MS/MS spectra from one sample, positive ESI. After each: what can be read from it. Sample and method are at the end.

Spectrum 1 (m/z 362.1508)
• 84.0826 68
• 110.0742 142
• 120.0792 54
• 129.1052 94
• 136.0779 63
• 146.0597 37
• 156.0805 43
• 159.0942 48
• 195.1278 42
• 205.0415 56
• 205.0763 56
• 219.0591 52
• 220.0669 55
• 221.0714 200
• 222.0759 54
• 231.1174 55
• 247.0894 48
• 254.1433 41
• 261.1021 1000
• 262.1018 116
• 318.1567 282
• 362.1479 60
Level 3: C18H20FN3O4 | [M+H]+ | Levofloxacin or isomer | CC1COc2c(N3CCN(C)CC3)c(F)cc3c(=O)c(C(=O)O)cn1c23. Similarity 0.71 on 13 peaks. Retention time: 3.0 min.
Assigned peaks: 205.0415: C10H6FN2O2+; 221.0714: C11H10FN2O2+; 247.0894: C13H12FN2O2+; 261.1021: C17H13N2O+; 262.1018: C15H15FO3+•; 362.1479: C18H21FN3O4+ precursor

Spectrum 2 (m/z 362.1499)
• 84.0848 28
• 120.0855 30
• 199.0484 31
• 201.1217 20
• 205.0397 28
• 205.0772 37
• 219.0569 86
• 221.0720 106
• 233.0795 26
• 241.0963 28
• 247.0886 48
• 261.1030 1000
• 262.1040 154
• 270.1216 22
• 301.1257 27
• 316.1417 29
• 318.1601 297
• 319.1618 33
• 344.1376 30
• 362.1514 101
Neutral formula C18H20FN3O4 ([M+H]+); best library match Levofloxacin, SMILES CC1COc2c(N3CCN(C)CC3)c(F)cc3c(=O)c(C(=O)O)cn1c23. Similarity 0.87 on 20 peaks. Retention time: 3.1 min.
Assigned peaks: 205.0772: C11H10FN2O+; 219.0569: C11H8FN2O2+; 221.0720: C11H10FN2O2+; 247.0886: C13H12FN2O2+; 318.1601: C17H21FN3O2+; 362.1514: C18H21FN3O4+ precursor

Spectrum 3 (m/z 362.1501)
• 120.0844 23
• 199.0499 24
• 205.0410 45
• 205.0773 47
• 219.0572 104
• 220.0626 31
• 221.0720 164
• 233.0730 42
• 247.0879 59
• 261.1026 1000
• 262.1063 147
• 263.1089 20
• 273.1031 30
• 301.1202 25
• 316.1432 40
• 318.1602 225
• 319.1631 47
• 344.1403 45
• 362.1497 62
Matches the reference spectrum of Levofloxacin. Formula C18H20FN3O4, ion [M+H]+, structure C1CN(c2c(F)cc3c(=O)c(C(=O)O)cn4c3c2OCC4C)CCN1C. Retention time: 3.2 min.
Assigned peaks: 199.0499: C11H7N2O2+; 205.0410: C10H6FN2O2+; 205.0773: C11H10FN2O+; 219.0572: C11H8FN2O2+; 221.0720: C11H10FN2O2+; 233.0730: C12H10FN2O2+; 301.1202: C16H17N2O4+; 318.1602: C17H21FN3O2+; 344.1403: C18H19FN3O3+; 362.1497: C18H21FN3O4+ precursor

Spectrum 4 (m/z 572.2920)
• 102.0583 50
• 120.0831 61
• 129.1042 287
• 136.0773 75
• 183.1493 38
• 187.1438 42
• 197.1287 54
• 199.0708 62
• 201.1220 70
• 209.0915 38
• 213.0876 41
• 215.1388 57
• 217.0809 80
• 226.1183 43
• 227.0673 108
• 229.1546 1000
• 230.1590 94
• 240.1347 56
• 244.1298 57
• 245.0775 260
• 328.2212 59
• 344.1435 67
C25H42N5O10+; most likely C25H41N5O10 as [M+H]+. No structure assigned. (p = 0.93). Retention time: 3.2 min.
Assigned peaks: 187.1438: C9H19N2O2+; 197.1287: C10H17N2O2+; 199.0708: C8H11N2O4+; 213.0876: C9H13N2O4+; 215.1388: C10H19N2O3+; 226.1183: C10H16N3O3+; 227.0673: C9H11N2O5+; 229.1546: C11H21N2O3+; 240.1347: C11H18N3O3+; 244.1298: C10H18N3O4+; 245.0775: C9H13N2O6+; 328.2212: C11H30N5O6+

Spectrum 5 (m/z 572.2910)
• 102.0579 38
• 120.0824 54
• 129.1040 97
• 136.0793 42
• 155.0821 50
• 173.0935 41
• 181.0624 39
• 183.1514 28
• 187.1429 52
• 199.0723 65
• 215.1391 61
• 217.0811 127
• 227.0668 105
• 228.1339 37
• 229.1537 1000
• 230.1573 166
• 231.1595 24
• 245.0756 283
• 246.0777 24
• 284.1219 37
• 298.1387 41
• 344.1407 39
C25H42N5O10+; most likely C25H41N5O10 as [M+H]+. No structure assigned. (p = 0.96). Retention time: 3.2 min.
Assigned peaks: 155.0821: C7H11N2O2+; 199.0723: C8H11N2O4+; 215.1391: C10H19N2O3+; 227.0668: C9H11N2O5+

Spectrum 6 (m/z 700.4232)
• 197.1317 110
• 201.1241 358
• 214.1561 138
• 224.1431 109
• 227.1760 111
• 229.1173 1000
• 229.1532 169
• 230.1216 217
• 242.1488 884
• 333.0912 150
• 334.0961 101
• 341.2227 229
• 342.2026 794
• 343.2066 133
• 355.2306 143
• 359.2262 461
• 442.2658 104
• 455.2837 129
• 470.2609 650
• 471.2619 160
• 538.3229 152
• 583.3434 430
The ion is C32H58N7O10+. (p = 0.96). Retention time: 4.3 min.
Assigned peaks: 201.1241: C9H17N2O3+; 214.1561: C10H20N3O2+; 224.1431: C16H18N+; 227.1760: C12H23N2O2+; 229.1173: C8H15N5O3+•; 242.1488: C9H18N6O2+•; 333.0912: C24H13O2+; 341.2227: C21H29N2O2+; 355.2306: C12H31N6O6+; 359.2262: C11H31N6O7+; 470.2609: C21H36N5O7+; 583.3434: C27H47N6O8+

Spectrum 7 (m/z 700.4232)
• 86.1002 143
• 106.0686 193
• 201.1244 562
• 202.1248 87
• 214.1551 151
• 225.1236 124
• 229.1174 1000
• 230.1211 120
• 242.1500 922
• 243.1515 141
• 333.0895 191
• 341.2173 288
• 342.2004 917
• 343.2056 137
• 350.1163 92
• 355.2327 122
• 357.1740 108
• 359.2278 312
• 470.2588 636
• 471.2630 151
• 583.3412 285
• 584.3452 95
The ion is C32H58N7O10+. (p = 0.96). Retention time: 4.4 min.
Assigned peaks: 201.1244: C9H17N2O3+; 214.1551: C10H20N3O2+; 225.1236: C11H17N2O3+; 229.1174: C8H15N5O3+•; 242.1500: C11H20N3O3+; 350.1163: C20H12N7+; 357.1740: C10H25N6O8+; 470.2588: C16H36N7O9+

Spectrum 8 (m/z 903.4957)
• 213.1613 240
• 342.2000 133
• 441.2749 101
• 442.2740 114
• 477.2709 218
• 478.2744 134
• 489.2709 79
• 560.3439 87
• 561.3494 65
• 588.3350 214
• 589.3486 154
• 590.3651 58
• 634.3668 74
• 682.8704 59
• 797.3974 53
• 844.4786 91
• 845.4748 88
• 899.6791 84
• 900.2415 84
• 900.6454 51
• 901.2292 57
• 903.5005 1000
No annotation. Retention time: 4.5 min.

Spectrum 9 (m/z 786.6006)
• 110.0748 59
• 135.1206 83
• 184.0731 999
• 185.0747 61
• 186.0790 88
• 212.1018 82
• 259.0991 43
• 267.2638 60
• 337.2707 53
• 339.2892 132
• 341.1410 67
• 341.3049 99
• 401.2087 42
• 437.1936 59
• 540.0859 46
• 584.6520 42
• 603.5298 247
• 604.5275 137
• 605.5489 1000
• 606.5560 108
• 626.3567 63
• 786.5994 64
Lipid: PC 36:2 (C44H84NO8P, [M+H]+). Retention time: 6.3 min.
Assigned peaks: 184.0731: C5H15NO4P+; 339.2892: C21H39O3+; 341.3049: C21H41O3+; 401.2087: C20H34O6P+; 605.5489: C39H73O4+; 786.5994: C44H85NO8P+ precursor

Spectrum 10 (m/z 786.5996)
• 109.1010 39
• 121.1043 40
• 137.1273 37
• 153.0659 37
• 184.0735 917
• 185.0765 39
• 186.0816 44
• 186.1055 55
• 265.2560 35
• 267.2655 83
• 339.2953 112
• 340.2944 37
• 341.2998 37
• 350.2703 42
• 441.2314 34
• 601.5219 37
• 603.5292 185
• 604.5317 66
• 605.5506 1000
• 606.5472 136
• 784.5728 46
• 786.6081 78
phosphatidylcholine; PC 36:2; C44H84NO8P; [M+H]+. Retention time: 6.5 min.
Assigned peaks: 184.0735: C5H15NO4P+; 350.2703: C21H36NO3+; 605.5506: C39H73O4+; 606.5472: C38H72NO4+; 786.6081: C44H85NO8P+ precursor

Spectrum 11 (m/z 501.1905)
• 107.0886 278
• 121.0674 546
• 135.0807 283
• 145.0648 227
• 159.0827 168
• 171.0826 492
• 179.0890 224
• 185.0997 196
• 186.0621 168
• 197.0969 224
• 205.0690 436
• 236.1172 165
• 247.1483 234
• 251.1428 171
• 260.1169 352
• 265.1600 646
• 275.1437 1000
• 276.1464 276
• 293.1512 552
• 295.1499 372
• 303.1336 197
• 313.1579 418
Level 3: C25H31F3O5S | [M+H]+ | Fluticasone propionate or isomer | CCC(=O)OC1(C(=O)SCF)C(C)CC2C3CC(F)C4=CC(=O)C=CC4(C)C3(F)C(O)CC21C. Retention time: 6.5 min.
Assigned peaks: 135.0807: C9H11O+; 145.0648: C10H9O+; 159.0827: C8H12FO2+; 247.1483: C19H19+; 251.1428: C18H19O+; 293.1512: C18H20F3+; 313.1579: C23H21O+

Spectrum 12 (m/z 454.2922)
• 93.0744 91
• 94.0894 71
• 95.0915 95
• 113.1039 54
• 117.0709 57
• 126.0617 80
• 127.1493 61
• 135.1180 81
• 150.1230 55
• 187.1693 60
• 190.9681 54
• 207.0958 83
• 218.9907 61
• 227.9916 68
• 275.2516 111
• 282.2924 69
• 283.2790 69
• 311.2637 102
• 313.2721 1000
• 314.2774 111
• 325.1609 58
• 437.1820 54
[M+H]+ of LPE 16:0, C21H44NO7P (rule-based lipid annotation). Retention time: 6.5 min.
Assigned peaks: 117.0709: C9H9+; 127.1493: C9H19+; 135.1180: C10H15+; 187.1693: C11H23O2+

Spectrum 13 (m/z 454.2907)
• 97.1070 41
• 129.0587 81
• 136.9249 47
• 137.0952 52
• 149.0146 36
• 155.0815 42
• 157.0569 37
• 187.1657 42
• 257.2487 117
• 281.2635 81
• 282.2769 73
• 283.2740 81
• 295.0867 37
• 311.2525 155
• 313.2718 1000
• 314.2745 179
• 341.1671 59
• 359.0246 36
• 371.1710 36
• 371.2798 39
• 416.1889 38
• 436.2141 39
Level 3: LPE 16:0 | C21H44NO7P | [M+H]+. The spectrum gives chain length, not branching or attachment site. Retention time: 6.6 min.
Assigned peaks: 257.2487: C16H33O2+

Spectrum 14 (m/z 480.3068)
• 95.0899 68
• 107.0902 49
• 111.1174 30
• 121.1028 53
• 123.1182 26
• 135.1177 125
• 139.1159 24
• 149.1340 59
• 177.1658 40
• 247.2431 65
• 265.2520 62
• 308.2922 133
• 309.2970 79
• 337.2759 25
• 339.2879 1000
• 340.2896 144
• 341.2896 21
Level 3: LPE 18:1 | C23H46NO7P | [M+H]+. Retention time: 6.7 min.
Assigned peaks: 135.1177: C10H15+; 247.2431: C18H31+; 265.2520: C18H33O+

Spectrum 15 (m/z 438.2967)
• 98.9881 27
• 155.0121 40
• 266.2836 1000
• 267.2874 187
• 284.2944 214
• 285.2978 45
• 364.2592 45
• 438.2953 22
The ion is C21H45NO6P+. This ion alone may not settle the call. (p = 0.91). Retention time: 6.9 min.
Assigned peaks: 266.2836: C18H36N+; 284.2944: C18H38NO+; 438.2953: C21H45NO6P+ precursor

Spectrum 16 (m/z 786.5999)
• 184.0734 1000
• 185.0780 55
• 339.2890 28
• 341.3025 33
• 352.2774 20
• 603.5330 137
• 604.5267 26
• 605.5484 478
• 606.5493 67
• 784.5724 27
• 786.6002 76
[M+H]+ of PC 36:2, C44H84NO8P (rule-based lipid annotation). Sum composition; the individual chains are not resolved. Retention time: 7.0 min.
Assigned peaks: 184.0734: C5H15NO4P+; 603.5330: C39H71O4+; 605.5484: C39H73O4+; 786.6002: C44H85NO8P+ precursor

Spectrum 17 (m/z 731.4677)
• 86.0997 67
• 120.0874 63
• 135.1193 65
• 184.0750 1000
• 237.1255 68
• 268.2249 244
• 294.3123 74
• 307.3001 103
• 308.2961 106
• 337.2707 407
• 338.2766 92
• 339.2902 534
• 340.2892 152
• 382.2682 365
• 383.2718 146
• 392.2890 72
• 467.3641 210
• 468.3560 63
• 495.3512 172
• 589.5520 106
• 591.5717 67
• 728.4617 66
Not annotated. Retention time: 7.3 min.

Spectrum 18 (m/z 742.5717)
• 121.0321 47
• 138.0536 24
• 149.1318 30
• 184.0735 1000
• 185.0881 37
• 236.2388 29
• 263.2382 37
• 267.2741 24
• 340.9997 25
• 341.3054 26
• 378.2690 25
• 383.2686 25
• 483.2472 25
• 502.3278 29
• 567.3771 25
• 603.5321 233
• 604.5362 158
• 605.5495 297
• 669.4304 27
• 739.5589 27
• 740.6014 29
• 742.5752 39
Level 3: PC O-34:3 | C42H80NO7P | [M+H]+. Retention time: 7.4 min.
Assigned peaks: 184.0735: C5H15NO4P+; 605.5495: C39H73O4+; 742.5752: C42H81NO7P+ precursor

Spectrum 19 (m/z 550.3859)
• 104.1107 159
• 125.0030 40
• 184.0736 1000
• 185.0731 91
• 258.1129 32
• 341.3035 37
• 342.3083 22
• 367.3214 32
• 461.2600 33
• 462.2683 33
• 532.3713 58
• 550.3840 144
[M+H]+ of LPC 20:1, C28H56NO7P. (p = 0.97). Retention time: 7.5 min.
Assigned peaks: 184.0736: C5H15NO4P+; 550.3840: C28H57NO7P+ precursor

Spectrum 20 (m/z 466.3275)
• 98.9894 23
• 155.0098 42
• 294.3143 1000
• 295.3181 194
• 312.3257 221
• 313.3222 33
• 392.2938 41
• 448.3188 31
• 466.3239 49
[M+H]+ of LPE O-18:1, C23H48NO6P; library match, given at the level the spectrum supports. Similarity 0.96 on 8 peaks. Retention time: 7.5 min.
Assigned peaks: 155.0098: C3H8O5P+; 312.3257: C20H42NO+; 392.2938: C20H43NO4P+; 448.3188: C23H47NO5P+

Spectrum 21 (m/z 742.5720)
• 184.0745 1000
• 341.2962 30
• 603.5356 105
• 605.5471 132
Lipid: PC O-34:3 (C42H80NO7P, [M+H]+). Retention time: 7.6 min.
Assigned peaks: 184.0745: C5H15NO4P+; 603.5356: C39H71O4+

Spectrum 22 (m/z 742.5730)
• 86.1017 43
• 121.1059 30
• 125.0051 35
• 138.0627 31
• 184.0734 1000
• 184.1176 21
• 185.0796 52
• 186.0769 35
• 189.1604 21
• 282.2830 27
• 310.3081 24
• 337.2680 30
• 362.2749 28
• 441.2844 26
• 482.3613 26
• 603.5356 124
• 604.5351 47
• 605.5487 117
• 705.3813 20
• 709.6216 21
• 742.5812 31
ether phosphatidylcholine; PC O-34:3; C42H80NO7P; [M+H]+. Retention time: 7.7 min.
Assigned peaks: 184.0734: C5H15NO4P+; 603.5356: C39H71O4+; 605.5487: C39H73O4+; 742.5812: C42H81NO7P+ precursor

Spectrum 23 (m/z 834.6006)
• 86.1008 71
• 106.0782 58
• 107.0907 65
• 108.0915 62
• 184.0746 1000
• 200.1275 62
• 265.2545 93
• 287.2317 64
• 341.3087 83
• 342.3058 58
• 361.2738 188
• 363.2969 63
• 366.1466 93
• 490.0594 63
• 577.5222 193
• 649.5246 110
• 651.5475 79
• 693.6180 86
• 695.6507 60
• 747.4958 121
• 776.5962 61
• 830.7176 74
PC 40:6, C48H84NO8P, [M+H]+; phosphatidylcholine by its class-specific fragments. Retention time: 7.9 min.
Assigned peaks: 184.0746: C5H15NO4P+; 200.1275: C10H18NO3+; 265.2545: C18H33O+; 361.2738: C23H37O3+; 366.1466: C18H25NO5P+; 577.5222: C37H69O4+; 649.5246: C46H67NO+•; 651.5475: C40H76O4P+; 693.6180: C47H81O3+; 747.4958: C43H72O8P+; 776.5962: C46H83NO6P+

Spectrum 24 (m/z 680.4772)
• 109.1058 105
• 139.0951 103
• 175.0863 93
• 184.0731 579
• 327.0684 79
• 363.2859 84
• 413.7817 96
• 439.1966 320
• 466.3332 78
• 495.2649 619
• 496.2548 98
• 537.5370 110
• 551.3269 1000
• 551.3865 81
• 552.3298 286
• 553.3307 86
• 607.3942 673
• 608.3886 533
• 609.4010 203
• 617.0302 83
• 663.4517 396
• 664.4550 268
The ion is C42H67NO4P+. (p = 0.91). Retention time: 8.2 min.
Assigned peaks: 184.0731: C5H15NO4P+; 495.2649: C30H40O4P+; 551.3269: C34H48O4P+; 607.3942: C38H56O4P+; 608.3886: C37H55NO4P+; 663.4517: C42H64O4P+

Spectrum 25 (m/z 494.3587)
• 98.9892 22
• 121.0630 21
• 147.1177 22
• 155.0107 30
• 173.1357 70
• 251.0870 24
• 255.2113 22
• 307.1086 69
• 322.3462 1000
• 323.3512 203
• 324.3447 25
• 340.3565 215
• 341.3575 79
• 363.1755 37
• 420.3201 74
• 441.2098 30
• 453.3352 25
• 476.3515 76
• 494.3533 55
[M+H]+ of LPE O-20:1, C25H52NO6P. (p = 0.94). Retention time: 8.3 min.
Assigned peaks: 322.3462: C22H44N+; 340.3565: C22H46NO+; 476.3515: C25H51NO5P+

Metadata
Sample origin: Homo sapiens
Acquired on: maXis
Extract: ethyl acetate and methanol
Material: sputum
Clinical group: cystic fibrosis
Method: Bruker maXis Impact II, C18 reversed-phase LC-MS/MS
Study: Longitudinal CF Sputum Samples
Tags: Cystic Fibrosis
